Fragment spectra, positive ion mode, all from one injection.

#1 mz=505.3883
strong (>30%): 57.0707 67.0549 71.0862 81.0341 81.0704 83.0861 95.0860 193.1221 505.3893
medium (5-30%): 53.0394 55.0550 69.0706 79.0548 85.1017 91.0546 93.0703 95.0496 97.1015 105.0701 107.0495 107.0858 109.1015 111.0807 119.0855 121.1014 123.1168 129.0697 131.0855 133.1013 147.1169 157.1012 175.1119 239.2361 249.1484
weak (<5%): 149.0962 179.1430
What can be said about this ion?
The ion is C31H53O5+. Energy setting: 27.5.
Fragment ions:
505.3893 C31H53O5+ precursor
249.1484 C15H21O3+
193.1221 C12H17O2+
179.1430 C12H19O+
175.1119 C12H15O+
157.1012 C12H13+
149.0962 C10H13O+
147.1169 C11H15+
133.1013 C10H13+
131.0855 C10H11+
129.0697 C10H9+
123.1168 C9H15+
121.1014 C9H13+
119.0855 C9H11+
111.0807 C7H11O+
109.1015 C8H13+
107.0858 C8H11+
107.0495 C7H7O+
105.0701 C8H9+
97.1015 C7H13+
95.0860 C7H11+
95.0496 C6H7O+
93.0703 C7H9+
91.0546 C7H7+
85.1017 C6H13+
83.0861 C6H11+
81.0704 C6H9+
81.0341 C5H5O+
79.0548 C6H7+
71.0862 C5H11+
69.0706 C5H9+
67.0549 C5H7+
57.0707 C4H9+
55.0550 C4H7+
53.0394 C4H5+

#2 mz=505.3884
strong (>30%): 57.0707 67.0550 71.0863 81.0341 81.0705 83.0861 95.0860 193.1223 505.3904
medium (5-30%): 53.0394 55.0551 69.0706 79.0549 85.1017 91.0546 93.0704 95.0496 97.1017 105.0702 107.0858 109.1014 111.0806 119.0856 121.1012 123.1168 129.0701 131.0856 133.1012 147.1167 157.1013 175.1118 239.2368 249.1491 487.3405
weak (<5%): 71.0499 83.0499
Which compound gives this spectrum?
The ion is C31H53O5+. Energy setting: 27.5.
Fragment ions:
505.3904 C31H53O5+ precursor
249.1491 C15H21O3+
239.2368 C16H31O+
193.1223 C12H17O2+
175.1118 C12H15O+
157.1013 C12H13+
147.1167 C11H15+
133.1012 C10H13+
131.0856 C10H11+
129.0701 C10H9+
123.1168 C9H15+
121.1012 C9H13+
119.0856 C9H11+
111.0806 C7H11O+
109.1014 C8H13+
107.0858 C8H11+
105.0702 C8H9+
97.1017 C7H13+
95.0860 C7H11+
95.0496 C6H7O+
93.0704 C7H9+
91.0546 C7H7+
85.1017 C6H13+
83.0861 C6H11+
83.0499 C5H7O+
81.0705 C6H9+
81.0341 C5H5O+
79.0549 C6H7+
71.0863 C5H11+
71.0499 C4H7O+
69.0706 C5H9+
67.0550 C5H7+
57.0707 C4H9+
55.0551 C4H7+
53.0394 C4H5+

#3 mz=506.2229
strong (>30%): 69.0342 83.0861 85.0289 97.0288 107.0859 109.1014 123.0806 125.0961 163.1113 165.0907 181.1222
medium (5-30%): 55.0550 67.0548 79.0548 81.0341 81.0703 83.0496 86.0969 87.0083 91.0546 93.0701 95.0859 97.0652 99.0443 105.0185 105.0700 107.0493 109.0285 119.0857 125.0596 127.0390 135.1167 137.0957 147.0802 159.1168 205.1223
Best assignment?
The ion is C22H36NO12+. Energy setting: 27.5.
Fragment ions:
205.1223 C13H17O2+
181.1222 C11H17O2+
165.0907 C10H13O2+
163.1113 C11H15O+
159.1168 C12H15+
147.0802 C10H11O+
137.0957 C9H13O+
135.1167 C10H15+
127.0390 C6H7O3+
125.0961 C8H13O+
125.0596 C7H9O2+
123.0806 C8H11O+
119.0857 C9H11+
109.1014 C8H13+
109.0285 C6H5O2+
107.0859 C8H11+
107.0493 C7H7O+
105.0700 C8H9+
105.0185 C3H5O4+
99.0443 C5H7O2+
97.0652 C6H9O+
97.0288 C5H5O2+
95.0859 C7H11+
93.0701 C7H9+
91.0546 C7H7+
87.0083 C3H3O3+
85.0289 C4H5O2+
83.0861 C6H11+
83.0496 C5H7O+
81.0703 C6H9+
81.0341 C5H5O+
79.0548 C6H7+
69.0342 C4H5O+
67.0548 C5H7+
55.0550 C4H7+

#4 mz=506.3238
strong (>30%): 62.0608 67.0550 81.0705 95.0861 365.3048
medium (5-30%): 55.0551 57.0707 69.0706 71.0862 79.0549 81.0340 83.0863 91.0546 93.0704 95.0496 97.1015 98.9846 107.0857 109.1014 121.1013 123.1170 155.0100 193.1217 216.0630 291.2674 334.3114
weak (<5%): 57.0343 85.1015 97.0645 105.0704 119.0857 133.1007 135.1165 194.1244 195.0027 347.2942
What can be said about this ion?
Level 3: LPE 20:2 | C25H48NO7P | [M+H]+. Energy setting: 27.5.
Fragment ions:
365.3048 C23H41O3+
334.3114 C22H40NO+
216.0630 C5H15NO6P+
193.1217 C12H17O2+
155.0100 C3H8O5P+
135.1165 C10H15+
123.1170 C9H15+
121.1013 C9H13+
119.0857 C9H11+
109.1014 C8H13+
107.0857 C8H11+
105.0704 C8H9+
98.9846 H4O4P+
97.1015 C7H13+
95.0861 C7H11+
95.0496 C6H7O+
93.0704 C7H9+
91.0546 C7H7+
83.0863 C6H11+
81.0705 C6H9+
81.0340 C5H5O+
79.0549 C6H7+
71.0862 C5H11+
69.0706 C5H9+
67.0550 C5H7+
62.0608 C2H8NO+
57.0707 C4H9+
57.0343 C3H5O+
55.0551 C4H7+

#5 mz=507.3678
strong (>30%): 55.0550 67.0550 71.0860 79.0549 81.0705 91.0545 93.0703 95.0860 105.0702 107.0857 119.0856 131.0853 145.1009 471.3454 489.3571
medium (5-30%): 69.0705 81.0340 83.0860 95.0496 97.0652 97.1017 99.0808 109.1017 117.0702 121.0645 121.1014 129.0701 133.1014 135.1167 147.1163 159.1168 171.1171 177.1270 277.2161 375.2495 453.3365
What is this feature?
The ion is C30H51O6+. Energy setting: 27.5.
Fragment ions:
489.3571 C30H49O5+ (H2O lost)
453.3365 C30H45O3+ (3 H2O lost)
277.2161 C18H29O2+
177.1270 C12H17O+
171.1171 C13H15+
159.1168 C12H15+
147.1163 C11H15+
145.1009 C11H13+
135.1167 C10H15+
133.1014 C10H13+
131.0853 C10H11+
129.0701 C10H9+
121.1014 C9H13+
121.0645 C8H9O+
119.0856 C9H11+
117.0702 C9H9+
109.1017 C8H13+
107.0857 C8H11+
105.0702 C8H9+
99.0808 C6H11O+
97.1017 C7H13+
97.0652 C6H9O+
95.0860 C7H11+
95.0496 C6H7O+
93.0703 C7H9+
91.0545 C7H7+
83.0860 C6H11+
81.0705 C6H9+
81.0340 C5H5O+
79.0549 C6H7+
71.0860 C5H11+
69.0705 C5H9+
67.0550 C5H7+
55.0550 C4H7+

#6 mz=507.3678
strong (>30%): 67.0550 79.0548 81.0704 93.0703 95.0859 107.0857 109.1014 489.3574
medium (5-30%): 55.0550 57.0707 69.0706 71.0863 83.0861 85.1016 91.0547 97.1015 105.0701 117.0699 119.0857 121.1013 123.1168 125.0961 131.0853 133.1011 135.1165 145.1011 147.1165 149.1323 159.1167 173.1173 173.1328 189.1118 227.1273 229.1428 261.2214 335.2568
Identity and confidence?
The ion is C30H51O6+. Energy setting: 27.5.
Fragment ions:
489.3574 C30H49O5+ (H2O lost)
261.2214 C18H29O+
229.1428 C12H21O4+
227.1273 C12H19O4+
189.1118 C9H17O4+
173.1328 C13H17+
173.1173 C9H17O3+
159.1167 C12H15+
149.1323 C11H17+
147.1165 C11H15+
145.1011 C11H13+
135.1165 C10H15+
133.1011 C10H13+
131.0853 C10H11+
125.0961 C8H13O+
123.1168 C9H15+
121.1013 C9H13+
119.0857 C9H11+
117.0699 C9H9+
109.1014 C8H13+
107.0857 C8H11+
105.0701 C8H9+
97.1015 C7H13+
95.0859 C7H11+
93.0703 C7H9+
91.0547 C7H7+
85.1016 C6H13+
83.0861 C6H11+
81.0704 C6H9+
79.0548 C6H7+
71.0863 C5H11+
69.0706 C5H9+
67.0550 C5H7+
57.0707 C4H9+
55.0550 C4H7+

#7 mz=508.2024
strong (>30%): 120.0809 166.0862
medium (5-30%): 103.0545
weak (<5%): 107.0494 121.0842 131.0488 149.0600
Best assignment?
The ion is best explained as C21H34NO13+. Energy setting: 27.5.
Fragment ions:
166.0862 C9H12NO2+
103.0545 C8H7+

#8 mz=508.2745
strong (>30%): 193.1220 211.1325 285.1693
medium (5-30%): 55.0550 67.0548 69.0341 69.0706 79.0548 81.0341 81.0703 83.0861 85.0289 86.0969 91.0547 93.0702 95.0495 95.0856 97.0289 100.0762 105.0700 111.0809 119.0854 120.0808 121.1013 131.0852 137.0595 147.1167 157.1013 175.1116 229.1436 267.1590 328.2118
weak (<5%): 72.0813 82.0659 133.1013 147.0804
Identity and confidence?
Best ion formula, uncertain: C23H42NO11+. Energy setting: 27.5.
Fragment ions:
328.2118 C17H30NO5+
285.1693 C15H25O5+
267.1590 C15H23O4+
229.1436 C12H21O4+
211.1325 C12H19O3+
193.1220 C12H17O2+
175.1116 C12H15O+
157.1013 C12H13+
147.1167 C11H15+
147.0804 C10H11O+
137.0595 C8H9O2+
133.1013 C10H13+
131.0852 C10H11+
121.1013 C9H13+
119.0854 C9H11+
111.0809 C7H11O+
105.0700 C8H9+
97.0289 C5H5O2+
95.0856 C7H11+
95.0495 C6H7O+
93.0702 C7H9+
91.0547 C7H7+
85.0289 C4H5O2+
83.0861 C6H11+
81.0703 C6H9+
81.0341 C5H5O+
79.0548 C6H7+
69.0706 C5H9+
69.0341 C4H5O+
67.0548 C5H7+
55.0550 C4H7+

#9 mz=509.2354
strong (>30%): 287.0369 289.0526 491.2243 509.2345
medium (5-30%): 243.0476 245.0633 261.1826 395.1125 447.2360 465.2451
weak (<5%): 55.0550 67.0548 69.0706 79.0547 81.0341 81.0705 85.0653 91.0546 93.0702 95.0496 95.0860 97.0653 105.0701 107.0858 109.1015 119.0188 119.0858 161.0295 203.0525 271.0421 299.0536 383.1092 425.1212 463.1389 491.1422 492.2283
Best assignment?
Likely formula C24H38O10 ([M+Na]+, ion C24H38NaO10+). Energy setting: 27.5.
Fragment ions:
509.2345 C24H38NaO10+ precursor
491.2243 C24H36NaO9+ (H2O lost)
465.2451 C23H38NaO8+ (CO2 lost)
447.2360 C23H36NaO7+ (CH2O3 lost)
289.0526 C9H14NaO9+
287.0369 C9H12NaO9+
261.1826 C15H26NaO2+
245.0633 C8H14NaO7+
243.0476 C8H12NaO7+
79.0547 C6H7+

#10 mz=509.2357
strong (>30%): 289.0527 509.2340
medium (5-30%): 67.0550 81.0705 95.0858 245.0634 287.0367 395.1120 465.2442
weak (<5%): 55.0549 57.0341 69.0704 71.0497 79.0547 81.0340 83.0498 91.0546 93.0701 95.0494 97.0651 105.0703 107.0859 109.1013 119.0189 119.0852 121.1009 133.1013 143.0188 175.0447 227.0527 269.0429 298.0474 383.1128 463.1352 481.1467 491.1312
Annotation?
Likely formula C24H38O10 ([M+Na]+, ion C24H38NaO10+). Energy setting: 27.5.
Fragment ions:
509.2340 C24H38NaO10+ precursor
289.0527 C9H14NaO9+
245.0634 C8H14NaO7+
95.0858 C7H11+
93.0701 C7H9+
81.0705 C6H9+
79.0547 C6H7+
67.0550 C5H7+

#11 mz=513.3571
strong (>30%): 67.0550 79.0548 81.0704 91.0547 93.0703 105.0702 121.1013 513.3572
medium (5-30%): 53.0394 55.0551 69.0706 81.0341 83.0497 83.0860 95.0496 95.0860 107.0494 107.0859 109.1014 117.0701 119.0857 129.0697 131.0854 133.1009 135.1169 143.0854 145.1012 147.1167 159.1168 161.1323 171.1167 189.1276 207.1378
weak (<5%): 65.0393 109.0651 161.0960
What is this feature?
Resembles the [M+H]+ spectrum of Enoxolone (CC1(C(=O)O)CCC2(C)CCC3(C)C(=C2C1)CC(=O)C1C2(C)CCC(O)C(C)(C)C2CCC13C, m/z 471.3469); the precursor differs by +C2H2O. So [M+H]+ of C32H48O5. The scaffold is a hypothesis. Energy setting: 27.5.
Fragment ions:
513.3572 C32H49O5+ precursor
189.1276 C13H17O+
171.1167 C13H15+
161.1323 C12H17+
161.0960 C11H13O+
159.1168 C12H15+
147.1167 C11H15+
145.1012 C11H13+
143.0854 C11H11+
135.1169 C10H15+
133.1009 C10H13+
131.0854 C10H11+
129.0697 C10H9+
121.1013 C9H13+
119.0857 C9H11+
117.0701 C9H9+
109.1014 C8H13+
109.0651 C7H9O+
107.0859 C8H11+
107.0494 C7H7O+
105.0702 C8H9+
95.0860 C7H11+
95.0496 C6H7O+
93.0703 C7H9+
91.0547 C7H7+
83.0860 C6H11+
83.0497 C5H7O+
81.0704 C6H9+
79.0548 C6H7+
69.0706 C5H9+
67.0550 C5H7+
65.0393 C5H5+
55.0551 C4H7+

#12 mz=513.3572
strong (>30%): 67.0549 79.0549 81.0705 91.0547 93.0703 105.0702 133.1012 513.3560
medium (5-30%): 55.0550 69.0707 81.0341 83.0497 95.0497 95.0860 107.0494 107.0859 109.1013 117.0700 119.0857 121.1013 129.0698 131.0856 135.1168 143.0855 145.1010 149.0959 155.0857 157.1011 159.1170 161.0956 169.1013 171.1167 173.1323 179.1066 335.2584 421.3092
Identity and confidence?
The ion is C32H49O5+. Energy setting: 27.5.
Fragment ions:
513.3560 C32H49O5+ precursor
335.2584 C21H35O3+
179.1066 C11H15O2+
173.1323 C13H17+
171.1167 C13H15+
169.1013 C13H13+
161.0956 C11H13O+
159.1170 C12H15+
157.1011 C12H13+
155.0857 C12H11+
149.0959 C10H13O+
145.1010 C11H13+
143.0855 C11H11+
135.1168 C10H15+
133.1012 C10H13+
131.0856 C10H11+
129.0698 C10H9+
121.1013 C9H13+
119.0857 C9H11+
117.0700 C9H9+
109.1013 C8H13+
107.0859 C8H11+
107.0494 C7H7O+
105.0702 C8H9+
95.0860 C7H11+
95.0497 C6H7O+
93.0703 C7H9+
91.0547 C7H7+
83.0497 C5H7O+
81.0705 C6H9+
81.0341 C5H5O+
79.0549 C6H7+
69.0707 C5H9+
67.0549 C5H7+
55.0550 C4H7+

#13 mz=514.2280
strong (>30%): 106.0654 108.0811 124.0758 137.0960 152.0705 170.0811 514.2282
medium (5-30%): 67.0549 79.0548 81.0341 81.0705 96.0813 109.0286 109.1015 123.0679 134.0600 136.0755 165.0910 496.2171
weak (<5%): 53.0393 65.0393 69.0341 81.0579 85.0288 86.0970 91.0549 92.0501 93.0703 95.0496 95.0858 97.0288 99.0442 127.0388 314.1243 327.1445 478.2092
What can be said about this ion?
The ion is C24H36NO11+. Energy setting: 27.5.
Fragment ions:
514.2282 C24H36NO11+ precursor
496.2171 C24H34NO10+ (H2O lost)
478.2092 C24H32NO9+ (2 H2O lost)
170.0811 C8H12NO3+
165.0910 C10H13O2+
152.0705 C8H10NO2+
137.0960 C9H13O+
136.0755 C8H10NO+
134.0600 C8H8NO+
127.0388 C6H7O3+
124.0758 C7H10NO+
109.1015 C8H13+
109.0286 C6H5O2+
108.0811 C7H10N+
106.0654 C7H8N+
96.0813 C6H10N+
92.0501 C6H6N+
85.0288 C4H5O2+
81.0705 C6H9+
81.0341 C5H5O+
79.0548 C6H7+
69.0341 C4H5O+
67.0549 C5H7+

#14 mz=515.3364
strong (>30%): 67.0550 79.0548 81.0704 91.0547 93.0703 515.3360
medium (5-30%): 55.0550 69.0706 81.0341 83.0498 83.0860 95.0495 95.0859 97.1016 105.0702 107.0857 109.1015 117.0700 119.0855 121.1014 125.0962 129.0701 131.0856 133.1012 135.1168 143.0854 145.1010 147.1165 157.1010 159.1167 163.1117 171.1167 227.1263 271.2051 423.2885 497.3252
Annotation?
The ion is C31H47O6+. Energy setting: 27.5.
Fragment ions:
515.3360 C31H47O6+ precursor
271.2051 C19H27O+
171.1167 C13H15+
163.1117 C11H15O+
159.1167 C12H15+
157.1010 C12H13+
147.1165 C11H15+
145.1010 C11H13+
143.0854 C11H11+
135.1168 C10H15+
133.1012 C10H13+
131.0856 C10H11+
129.0701 C10H9+
125.0962 C8H13O+
121.1014 C9H13+
119.0855 C9H11+
117.0700 C9H9+
109.1015 C8H13+
107.0857 C8H11+
105.0702 C8H9+
97.1016 C7H13+
95.0859 C7H11+
95.0495 C6H7O+
93.0703 C7H9+
91.0547 C7H7+
83.0860 C6H11+
83.0498 C5H7O+
81.0704 C6H9+
81.0341 C5H5O+
79.0548 C6H7+
69.0706 C5H9+
67.0550 C5H7+
55.0550 C4H7+

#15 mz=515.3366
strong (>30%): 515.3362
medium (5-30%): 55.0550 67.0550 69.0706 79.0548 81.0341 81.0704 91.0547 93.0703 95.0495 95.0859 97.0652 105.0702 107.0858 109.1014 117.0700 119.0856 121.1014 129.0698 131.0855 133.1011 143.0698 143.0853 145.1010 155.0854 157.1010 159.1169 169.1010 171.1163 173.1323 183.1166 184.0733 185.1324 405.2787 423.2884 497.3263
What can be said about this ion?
The ion is best explained as C31H47O6+. Energy setting: 27.5.
Fragment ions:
515.3362 C31H47O6+ precursor
497.3263 C31H45O5+ (H2O lost)
405.2787 C28H37O2+
185.1324 C14H17+
184.0733 C9H12O4+•
183.1166 C14H15+
173.1323 C13H17+
171.1163 C13H15+
169.1010 C13H13+
159.1169 C12H15+
157.1010 C12H13+
155.0854 C12H11+
145.1010 C11H13+
143.0853 C11H11+
143.0698 C7H11O3+
133.1011 C10H13+
131.0855 C10H11+
129.0698 C10H9+
121.1014 C9H13+
119.0856 C9H11+
117.0700 C9H9+
109.1014 C8H13+
107.0858 C8H11+
105.0702 C8H9+
97.0652 C6H9O+
95.0859 C7H11+
95.0495 C6H7O+
93.0703 C7H9+
91.0547 C7H7+
81.0704 C6H9+
81.0341 C5H5O+
79.0548 C6H7+
69.0706 C5H9+
67.0550 C5H7+
55.0550 C4H7+

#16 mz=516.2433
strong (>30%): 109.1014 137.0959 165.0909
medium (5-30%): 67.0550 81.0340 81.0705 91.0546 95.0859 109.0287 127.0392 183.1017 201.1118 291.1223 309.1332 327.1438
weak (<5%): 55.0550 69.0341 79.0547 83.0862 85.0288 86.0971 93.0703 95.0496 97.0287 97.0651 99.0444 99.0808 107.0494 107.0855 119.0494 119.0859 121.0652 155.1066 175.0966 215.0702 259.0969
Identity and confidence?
Likely formula C24H34O11 ([M+NH4]+, ion C24H38NO11+). Class: Saccharolipids. Energy setting: 27.5.
Fragment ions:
327.1438 C16H23O7+
309.1332 C16H21O6+
291.1223 C16H19O5+
201.1118 C10H17O4+
183.1017 C10H15O3+
175.0966 C8H15O4+
165.0909 C10H13O2+
137.0959 C9H13O+
127.0392 C6H7O3+
109.1014 C8H13+
109.0287 C6H5O2+
97.0651 C6H9O+
97.0287 C5H5O2+
95.0859 C7H11+
95.0496 C6H7O+
93.0703 C7H9+
91.0546 C7H7+
81.0705 C6H9+
81.0340 C5H5O+
69.0341 C4H5O+
67.0550 C5H7+
55.0550 C4H7+

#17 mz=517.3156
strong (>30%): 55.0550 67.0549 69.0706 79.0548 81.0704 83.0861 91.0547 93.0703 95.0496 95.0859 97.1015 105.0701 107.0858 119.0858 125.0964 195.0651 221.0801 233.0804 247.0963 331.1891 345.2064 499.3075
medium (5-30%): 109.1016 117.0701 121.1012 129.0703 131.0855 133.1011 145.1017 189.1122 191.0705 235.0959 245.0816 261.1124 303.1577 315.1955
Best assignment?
The ion is C30H45O7+. Energy setting: 27.5.
Fragment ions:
499.3075 C30H43O6+ (H2O lost)
345.2064 C21H29O4+
315.1955 C20H27O3+
261.1124 C15H17O4+
247.0963 C14H15O4+
245.0816 C14H13O4+
235.0959 C13H15O4+
233.0804 C13H13O4+
221.0801 C12H13O4+
195.0651 C10H11O4+
191.0705 C11H11O3+
189.1122 C9H17O4+
145.1017 C11H13+
133.1011 C10H13+
131.0855 C10H11+
129.0703 C10H9+
125.0964 C8H13O+
121.1012 C9H13+
119.0858 C9H11+
117.0701 C9H9+
109.1016 C8H13+
107.0858 C8H11+
105.0701 C8H9+
97.1015 C7H13+
95.0859 C7H11+
95.0496 C6H7O+
93.0703 C7H9+
91.0547 C7H7+
83.0861 C6H11+
81.0704 C6H9+
79.0548 C6H7+
69.0706 C5H9+
67.0549 C5H7+
55.0550 C4H7+

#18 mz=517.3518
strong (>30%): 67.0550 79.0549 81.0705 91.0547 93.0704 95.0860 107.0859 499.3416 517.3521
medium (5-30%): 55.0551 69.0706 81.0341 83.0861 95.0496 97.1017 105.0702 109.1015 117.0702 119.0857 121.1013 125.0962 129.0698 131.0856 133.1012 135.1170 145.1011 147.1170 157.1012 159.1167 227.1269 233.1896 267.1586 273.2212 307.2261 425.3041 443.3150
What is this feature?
The ion is C31H49O6+. Energy setting: 27.5.
Fragment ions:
517.3521 C31H49O6+ precursor
499.3416 C31H47O5+ (H2O lost)
443.3150 C28H43O4+ (C3H6O2 lost)
273.2212 C19H29O+
267.1586 C15H23O4+
233.1896 C16H25O+
159.1167 C12H15+
157.1012 C12H13+
147.1170 C11H15+
145.1011 C11H13+
135.1170 C10H15+
133.1012 C10H13+
131.0856 C10H11+
129.0698 C10H9+
125.0962 C8H13O+
121.1013 C9H13+
119.0857 C9H11+
117.0702 C9H9+
109.1015 C8H13+
107.0859 C8H11+
105.0702 C8H9+
97.1017 C7H13+
95.0860 C7H11+
95.0496 C6H7O+
93.0704 C7H9+
91.0547 C7H7+
83.0861 C6H11+
81.0705 C6H9+
81.0341 C5H5O+
79.0549 C6H7+
69.0706 C5H9+
67.0550 C5H7+
55.0551 C4H7+

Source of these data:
Study organism: Oenanthe javanica
Acquired on: Q Exactive
Data set: Reference metabolome of Oenanthe javanica, several tissues, redundant spectra removed
